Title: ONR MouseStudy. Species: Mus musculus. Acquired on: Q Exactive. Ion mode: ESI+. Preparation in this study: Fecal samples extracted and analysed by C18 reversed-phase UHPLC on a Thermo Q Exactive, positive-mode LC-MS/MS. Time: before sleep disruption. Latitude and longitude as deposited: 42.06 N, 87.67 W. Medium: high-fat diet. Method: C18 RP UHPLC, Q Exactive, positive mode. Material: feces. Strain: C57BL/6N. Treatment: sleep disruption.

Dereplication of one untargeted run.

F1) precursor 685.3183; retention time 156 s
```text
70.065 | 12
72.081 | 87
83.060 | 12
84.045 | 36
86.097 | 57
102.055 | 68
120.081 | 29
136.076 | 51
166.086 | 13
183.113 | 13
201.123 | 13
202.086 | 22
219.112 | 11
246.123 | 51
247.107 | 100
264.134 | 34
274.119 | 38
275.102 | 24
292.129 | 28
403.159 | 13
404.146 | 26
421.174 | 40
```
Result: Peaks explained: 247.107 C13H15N2O3+, 102.055 C4H8NO2+, 72.081 C4H10N+. Likely formula C33H44N6O10 ([M+H]+, ion C33H45N6O10+). Estimated probability 0.96.
Structure candidates for C33H44N6O10 [M+H]+, most likely first: CC(C)C(NC(=O)C(CCC(=O)O)NC(=O)C(Cc1ccc(O)cc1)NC(=O)C(N)CCC(N)=O)C(=O)NC(Cc1ccccc1)C(=O)O (in silico): 0.23; something else: 0.77

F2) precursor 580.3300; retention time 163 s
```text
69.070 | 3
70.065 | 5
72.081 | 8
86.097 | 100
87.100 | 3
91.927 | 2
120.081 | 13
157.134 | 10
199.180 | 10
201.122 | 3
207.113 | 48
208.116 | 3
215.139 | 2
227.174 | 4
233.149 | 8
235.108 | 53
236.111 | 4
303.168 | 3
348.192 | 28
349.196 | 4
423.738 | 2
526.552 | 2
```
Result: Likely formula C28H45N5O8 ([M+H]+, ion C28H46N5O8+). Estimated probability 0.95.

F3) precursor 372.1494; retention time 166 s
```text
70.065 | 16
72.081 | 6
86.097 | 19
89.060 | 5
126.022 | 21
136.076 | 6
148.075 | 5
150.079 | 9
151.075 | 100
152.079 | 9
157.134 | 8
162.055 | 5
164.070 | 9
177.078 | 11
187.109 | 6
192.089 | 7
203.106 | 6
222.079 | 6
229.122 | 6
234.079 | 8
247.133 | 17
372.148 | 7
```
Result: Likely formula C17H25NO6S ([M+H]+, ion C17H26NO6S+). Estimated probability 0.96.
Structure candidates for C17H25NO6S [M+H]+, most likely first: Cc1c(O)cc2c(c1C)OC(C)(CCC(=O)NCCS(=O)(=O)O)CC2 (in silico): 0.17; something else: 0.83

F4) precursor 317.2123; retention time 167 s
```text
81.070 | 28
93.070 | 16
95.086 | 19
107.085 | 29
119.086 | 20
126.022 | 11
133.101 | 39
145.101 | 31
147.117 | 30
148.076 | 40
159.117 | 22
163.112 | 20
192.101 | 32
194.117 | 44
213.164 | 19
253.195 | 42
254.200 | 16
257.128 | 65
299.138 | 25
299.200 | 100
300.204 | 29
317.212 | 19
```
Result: The ion is C20H29O3+. Estimated probability 0.95.

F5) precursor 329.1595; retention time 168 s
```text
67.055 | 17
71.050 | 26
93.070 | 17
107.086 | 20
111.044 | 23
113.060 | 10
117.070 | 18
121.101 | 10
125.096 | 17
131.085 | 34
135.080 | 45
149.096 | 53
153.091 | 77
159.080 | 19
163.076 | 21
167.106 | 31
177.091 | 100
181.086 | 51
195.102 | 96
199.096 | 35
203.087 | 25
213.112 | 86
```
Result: Main product ions: 213.112 C11H17O4+, 195.102 C11H15O3+, 177.091 C11H13O2+. The ion is C16H25O7+. Estimated probability 0.99.

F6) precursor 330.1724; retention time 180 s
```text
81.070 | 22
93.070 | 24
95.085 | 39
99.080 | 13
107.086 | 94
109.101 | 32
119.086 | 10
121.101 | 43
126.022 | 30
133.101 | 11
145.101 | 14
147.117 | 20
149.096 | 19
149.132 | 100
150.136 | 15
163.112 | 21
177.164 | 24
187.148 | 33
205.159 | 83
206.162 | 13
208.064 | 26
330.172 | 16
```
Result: Level 3: related to FA 18:3 amide of taurine, with -C4H8 (-56.0626 Da). Formula C16H27NO4S, [M+H]+. Treat the relationship as a lead only.

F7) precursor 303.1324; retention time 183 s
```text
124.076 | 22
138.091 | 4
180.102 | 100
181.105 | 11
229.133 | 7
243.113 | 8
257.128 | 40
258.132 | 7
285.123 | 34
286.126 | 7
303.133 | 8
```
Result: Likely formula C16H18N2O4 ([M+H]+, ion C16H19N2O4+). Estimated probability 0.92.
Structure candidates for C16H18N2O4 [M+H]+, most likely first: C=CC1=C(C)C(=CC2=C(C)C(CCC(=O)O)C(=O)N2)NC1=O: 0.17; something else: 0.83

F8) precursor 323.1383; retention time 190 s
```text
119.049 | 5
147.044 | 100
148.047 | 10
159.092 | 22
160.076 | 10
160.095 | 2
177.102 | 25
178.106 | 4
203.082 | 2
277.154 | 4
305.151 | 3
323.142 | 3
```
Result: C19H18N2O3, seen as [M+H]+; assigned to N-(p-Coumaroyl) serotonin, O=C(C=Cc1ccc(O)cc1)NCCc1c[nH]c2ccc(O)cc12. Estimated probability 0.93.
Structure candidates for C19H18N2O3 [M+H]+, most likely first: N-(p-Coumaroyl) serotonin, O=C(C=Cc1ccc(O)cc1)NCCc1c[nH]c2ccc(O)cc12: 0.93; something else: 0.07
